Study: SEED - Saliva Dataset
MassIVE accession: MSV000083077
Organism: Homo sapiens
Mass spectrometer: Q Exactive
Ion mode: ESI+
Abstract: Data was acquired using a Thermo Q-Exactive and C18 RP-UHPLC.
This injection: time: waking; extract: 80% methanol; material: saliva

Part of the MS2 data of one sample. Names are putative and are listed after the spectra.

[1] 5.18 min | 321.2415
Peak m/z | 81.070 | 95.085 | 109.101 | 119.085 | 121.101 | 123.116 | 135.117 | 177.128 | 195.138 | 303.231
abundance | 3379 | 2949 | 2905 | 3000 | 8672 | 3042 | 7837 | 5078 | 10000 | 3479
assignment | C6H9+ | C7H11+ | C8H13+ | C9H11+ | C9H13+ | C9H15+ | C10H15+ | C12H17O+ | C12H19O2+ | C20H31O2+ loss of H2O
[2] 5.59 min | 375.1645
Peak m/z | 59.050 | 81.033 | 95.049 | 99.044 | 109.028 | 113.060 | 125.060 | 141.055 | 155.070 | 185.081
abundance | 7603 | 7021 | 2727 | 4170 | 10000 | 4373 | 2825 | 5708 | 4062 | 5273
assignment | C3H7O+ | C5H5O+ | C6H7O+ | C5H7O2+ | C6H5O2+ | C6H9O2+ | C7H9O2+ | C7H9O3+ | C8H11O3+ | C9H13O4+
[3] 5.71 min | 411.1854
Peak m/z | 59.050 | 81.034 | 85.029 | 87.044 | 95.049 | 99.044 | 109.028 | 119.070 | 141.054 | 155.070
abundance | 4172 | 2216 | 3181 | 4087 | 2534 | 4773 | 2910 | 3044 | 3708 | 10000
assignment | C3H7O+ | C5H5O+ | C4H5O2+ | C4H7O2+ | C6H7O+ | C5H7O2+ | C6H5O2+ | C5H11O3+ | C7H9O3+ | C8H11O3+
[4] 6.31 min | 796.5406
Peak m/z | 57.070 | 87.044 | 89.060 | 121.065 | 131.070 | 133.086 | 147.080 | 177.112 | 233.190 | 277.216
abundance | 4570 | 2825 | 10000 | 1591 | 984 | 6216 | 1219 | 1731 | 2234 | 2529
assignment | C4H9+ | C4H7O2+ | C4H9O2+ | C8H9O+ | C6H11O3+ | C6H13O3+ | C10H11O+ | C8H17O4+ | C16H25O+ | C18H29O2+
[5] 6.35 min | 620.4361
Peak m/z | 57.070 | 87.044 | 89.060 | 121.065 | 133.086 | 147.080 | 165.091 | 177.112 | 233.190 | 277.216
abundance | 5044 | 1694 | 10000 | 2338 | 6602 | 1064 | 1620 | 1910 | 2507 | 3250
assignment | C4H9+ | C4H7O2+ | C4H9O2+ | C8H9O+ | C6H13O3+ | C10H11O+ | C10H13O2+ | C8H17O4+ | C16H25O+ | C18H29O2+
[6] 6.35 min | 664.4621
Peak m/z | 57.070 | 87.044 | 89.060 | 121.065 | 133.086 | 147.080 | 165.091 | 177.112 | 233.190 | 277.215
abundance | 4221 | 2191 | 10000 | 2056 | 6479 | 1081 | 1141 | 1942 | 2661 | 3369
assignment | C4H9+ | C4H7O2+ | C4H9O2+ | C8H9O+ | C6H13O3+ | C10H11O+ | C10H13O2+ | C8H17O4+ | - | C18H29O2+
[7] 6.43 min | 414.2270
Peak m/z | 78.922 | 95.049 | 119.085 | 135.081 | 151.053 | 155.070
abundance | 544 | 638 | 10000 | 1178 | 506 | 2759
assignment | - | C6H7O+ | C9H11+ | C9H11O+ | - | C8H11O3+
[8] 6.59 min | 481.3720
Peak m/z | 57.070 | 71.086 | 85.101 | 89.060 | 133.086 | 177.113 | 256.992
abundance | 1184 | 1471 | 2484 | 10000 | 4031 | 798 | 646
assignment | C4H9+ | C5H11+ | C6H13+ | C4H9O2+ | C6H13O3+ | C8H17O4+ | -
[9] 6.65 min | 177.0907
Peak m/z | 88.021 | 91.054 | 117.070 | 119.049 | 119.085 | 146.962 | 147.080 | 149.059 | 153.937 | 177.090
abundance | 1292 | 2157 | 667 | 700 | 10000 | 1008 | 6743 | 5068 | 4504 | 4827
assignment | - | C7H7+ loss of C4H6O2 | C9H9+ loss of C2H4O2 | C8H7O+ loss of C3H6O | C9H11+ loss of C2H2O2 | - | C10H11O+ loss of CH2O | C9H9O2+ loss of C2H4 | - | precursor
[10] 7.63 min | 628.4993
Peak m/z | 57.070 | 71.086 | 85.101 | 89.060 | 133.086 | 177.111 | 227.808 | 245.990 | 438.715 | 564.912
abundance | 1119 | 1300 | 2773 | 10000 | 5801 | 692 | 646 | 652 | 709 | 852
assignment | C4H9+ | C5H11+ | C6H13+ | C4H9O2+ | C6H13O3+ | C8H17O4+ | - | - | - | -

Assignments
1 (321.2415): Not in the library, but it fragments like 7-methylidene-10-oxo-4-propan-2-ylundec-5-enoic acid (C=C(C=CC(CCC(=O)O)C(C)C)CCC(C)=O) offset by +68.0626 = +C5H8. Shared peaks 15, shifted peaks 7. Formula C20H32O3, [M+H]+. The link is tentative.
2 (375.1645): Ion formula probably C17H27O9+.
3 (411.1854): Ion formula probably C17H31O11+.
4 (796.5406): Ion C40H78NO14+, likely [M+NH4]+ of C40H74O14; structure open. Class: Benzene and substituted derivatives.
Structure candidates for C40H74O14 [M+NH4]+, most likely first: Triton X-100.13, CC(C)(C)CC(C)(C)c1ccc(OCCOCCOCCOCCOCCOCCOCCOCCOCCOCCOCCOCCOCCO)cc1 (0.48); CCCCCCCCc1ccc(OCCOCCOCCOCCOCCOCCOCCOCCOCCOCCOCCOCCOCCO)cc1 (0.15); other (0.37)
5 (620.4361): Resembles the [M+NH4]+ spectrum of Nonoxynol-9 (CCCCCCCCCc1ccc(OCCOCCOCCOCCOCCOCCOCCOCCOCCO)cc1, m/z 634.4525); the precursor differs by -CH2. (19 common, 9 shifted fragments) So [M+NH4]+ of C32H58O10. Suggests one CH2 fewer (demethylated form or lower homolog).
6 (664.4621): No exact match. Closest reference: Nonoxynol-9, CCCCCCCCCc1ccc(OCCOCCOCCOCCOCCOCCOCCOCCOCCO)cc1 ([M+NH4]+ 634.4525), shifted by +30.0106 (+CH2O). 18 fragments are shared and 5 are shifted. Formula C34H62O11, [M+NH4]+. The formula is firmer than the structure.
7 (414.2270): The ion is C24H32NO5+.
8 (481.3720): The ion is C25H53O8+. Class: Organooxygen compounds.
9 (177.0907): The ion is C11H13O2+. Class: Benzodioxoles.
Structure candidates for C11H14O3 [M+H-H2O]+, most likely first: 1-(6-methyl-1,3-benzodioxol-5-yl)propan-2-ol, Cc1cc2c(cc1CC(C)O)OCO2 (0.15); other (0.85)
10 (628.4993): Ion C32H70NO10+, likely [M+NH4]+ of C32H66O10; structure open. Class: Organooxygen compounds.
Structure candidates for C32H66O10 [M+NH4]+, most likely first: CCCCCCCCCCCCCCOCCOCCOCCOCCOCCOCCOCCOCCOCCO (0.50); other (0.50)
